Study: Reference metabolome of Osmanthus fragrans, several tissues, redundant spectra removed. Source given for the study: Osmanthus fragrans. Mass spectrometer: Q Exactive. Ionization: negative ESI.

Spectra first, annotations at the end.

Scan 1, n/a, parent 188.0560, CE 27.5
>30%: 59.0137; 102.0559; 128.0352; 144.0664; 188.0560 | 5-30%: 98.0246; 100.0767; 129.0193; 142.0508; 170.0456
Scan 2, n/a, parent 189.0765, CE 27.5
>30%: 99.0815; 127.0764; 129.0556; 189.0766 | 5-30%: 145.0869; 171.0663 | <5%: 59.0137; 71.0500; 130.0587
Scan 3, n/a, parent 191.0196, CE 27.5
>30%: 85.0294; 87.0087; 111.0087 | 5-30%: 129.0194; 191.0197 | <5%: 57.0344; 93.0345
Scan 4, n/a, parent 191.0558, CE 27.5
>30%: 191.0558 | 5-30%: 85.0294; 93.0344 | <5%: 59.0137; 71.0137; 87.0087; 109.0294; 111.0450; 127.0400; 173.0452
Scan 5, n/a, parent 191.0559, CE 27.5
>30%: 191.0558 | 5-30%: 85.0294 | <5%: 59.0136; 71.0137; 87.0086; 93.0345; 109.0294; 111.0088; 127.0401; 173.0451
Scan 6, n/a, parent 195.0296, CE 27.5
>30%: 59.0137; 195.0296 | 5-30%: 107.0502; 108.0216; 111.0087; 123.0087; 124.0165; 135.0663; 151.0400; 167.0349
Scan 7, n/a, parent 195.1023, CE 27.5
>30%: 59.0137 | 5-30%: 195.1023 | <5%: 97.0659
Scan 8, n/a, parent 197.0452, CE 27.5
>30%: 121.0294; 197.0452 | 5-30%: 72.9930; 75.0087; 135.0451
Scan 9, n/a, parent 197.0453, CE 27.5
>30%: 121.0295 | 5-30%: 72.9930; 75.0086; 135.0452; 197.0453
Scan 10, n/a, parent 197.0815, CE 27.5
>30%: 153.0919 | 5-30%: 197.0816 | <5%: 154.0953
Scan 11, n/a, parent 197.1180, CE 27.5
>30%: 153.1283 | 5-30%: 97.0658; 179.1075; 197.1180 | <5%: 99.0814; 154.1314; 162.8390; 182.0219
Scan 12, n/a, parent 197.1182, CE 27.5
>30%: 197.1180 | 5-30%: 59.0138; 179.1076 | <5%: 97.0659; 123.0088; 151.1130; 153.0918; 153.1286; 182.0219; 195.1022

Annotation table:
1 (188.0560): [M-H]-, C7H11NO5, CC(=O)NC(CCC(=O)O)C(=O)O, N-acetyl-dl-glutamic acid [level 2]. Class: Carboxylic acids and derivatives.
Peak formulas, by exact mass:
59.0137 = C2H3O2- acetate or sugar cross-ring ion
100.0767 = C5H10NO-
102.0559 = C4H8NO2-
128.0352 = C5H6NO3-
144.0664 = C6H10NO3-
170.0456 = C7H8NO4-
188.0560 = C7H10NO5- (precursor)
2 (189.0765): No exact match. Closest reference: 2-Isopropylmalic acid, CC(C)C(O)(CC(=O)O)C(=O)O ([M-H]- 175.0612), shifted by +14.0157 (+CH2). So [M-H]- of C8H14O5. Suggests one more CH2 (methylated form or homolog).
Peak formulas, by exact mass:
59.0137 = C2H3O2-
71.0500 = C4H7O-
99.0815 = C6H11O-
127.0764 = C7H11O2-
129.0556 = C6H9O3-
145.0869 = C7H13O3-
171.0663 = C8H11O4-
189.0766 = C8H13O5- (precursor)
3 (191.0196): C6H8O7, seen as [M-H]-. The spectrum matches Citric acid, O=C(O)CC(O)(CC(=O)O)C(=O)O (MSI level 2). Class: Organic acids and derivatives > Carboxylic acids and derivatives.
Peak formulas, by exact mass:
57.0344 = C3H5O-
85.0294 = C4H5O2-
87.0087 = C3H3O3-
111.0087 = C5H3O3-
129.0194 = C5H5O4-
191.0197 = C6H7O7- (precursor)
4 (191.0558): C7H12O6, seen as [M-H]-. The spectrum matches Quinic acid, O=C(O)C1(O)CC(O)C(O)C(O)C1 (MSI level 2). Belongs to Organic oxygen compounds > Organooxygen compounds.
Peak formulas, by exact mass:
59.0137 = C2H3O2- acetate or sugar cross-ring ion
71.0137 = C3H3O2-
85.0294 = C4H5O2-
87.0087 = C3H3O3-
93.0344 = C6H5O-
109.0294 = C6H5O2-
111.0450 = C6H7O2-
127.0400 = C6H7O3-
173.0452 = C7H9O5-
191.0558 = C7H11O6- (precursor)
5 (191.0559): Level 2: Quinic acid | C7H12O6 | [M-H]- | C1(O)C(O)CC(O)(C(=O)O)CC1O. Belongs to Organooxygen compounds.
Peak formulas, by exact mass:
59.0136 = C2H3O2- acetate or sugar cross-ring ion
71.0137 = C3H3O2-
85.0294 = C4H5O2-
87.0086 = C3H3O3-
93.0345 = C6H5O-
109.0294 = C6H5O2-
127.0401 = C6H7O3-
173.0451 = C7H9O5-
191.0558 = C7H11O6- (precursor)
6 (195.0296): C9H7O5-; most likely C9H8O5 as [M-H]-. No structure assigned. Estimated probability 0.97.
Peak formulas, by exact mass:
59.0137 = C2H3O2-
107.0502 = C7H7O-
108.0216 = C6H4O2-•
111.0087 = C5H3O3-
124.0165 = C6H4O3-•
151.0400 = C8H7O3-
167.0349 = C8H7O4-
195.0296 = C9H7O5- (precursor)
7 (195.1023): Composition C11H15O3-; not identified further. Estimated probability 1.00.
Peak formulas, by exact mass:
59.0137 = C2H3O2-
195.1023 = C11H15O3- (precursor)
8 (197.0452): C9H9O5-; most likely C9H10O5 as [M-H]-. No structure assigned.
Possible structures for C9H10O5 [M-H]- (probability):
2,3-dihydroxy-3-(3-hydroxyphenyl)propanoic acid, O=C(O)C(O)C(O)c1cccc(O)c1 (in silico), p=0.11
2,3-dihydroxy-3-(4-hydroxyphenyl)propanoic acid, O=C(O)C(O)C(O)c1ccc(O)cc1, p=0.05
not listed, p=0.84
Peak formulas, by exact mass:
72.9930 = C2HO3-
75.0087 = C2H3O3-
121.0294 = C7H5O2-
135.0451 = C8H7O2-
197.0452 = C9H9O5- (precursor)
9 (197.0453): C9H9O5-; most likely C9H10O5 as [M-H]-. No structure assigned. Estimated probability 0.99.
Possible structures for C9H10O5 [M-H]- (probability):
2,3-dihydroxy-3-(3-hydroxyphenyl)propanoic acid, O=C(O)C(O)C(O)c1cccc(O)c1 (in silico), p=0.11
2,3-dihydroxy-3-(4-hydroxyphenyl)propanoic acid, O=C(O)C(O)C(O)c1ccc(O)cc1, p=0.05
not listed, p=0.84
Peak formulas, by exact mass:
72.9930 = C2HO3-
75.0086 = C2H3O3-
121.0295 = C7H5O2-
135.0452 = C8H7O2-
197.0453 = C9H9O5- (precursor)
10 (197.0815): Composition C10H13O4-; not identified further. Estimated probability 1.00.
Peak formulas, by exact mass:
153.0919 = C9H13O2-
197.0816 = C10H13O4- (precursor)
11 (197.1180): Composition C11H17O3-; not identified further. Estimated probability 1.00.
Peak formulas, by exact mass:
97.0658 = C6H9O-
99.0814 = C6H11O-
153.1283 = C10H17O-
179.1075 = C11H15O2-
197.1180 = C11H17O3- (precursor)
12 (197.1182): Composition C11H17O3-; not identified further. Estimated probability 0.98.
Peak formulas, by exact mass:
59.0138 = C2H3O2-
97.0659 = C6H9O-
151.1130 = C10H15O-
153.0918 = C9H13O2-
153.1286 = C10H17O-
179.1076 = C11H15O2-
197.1180 = C11H17O3- (precursor)
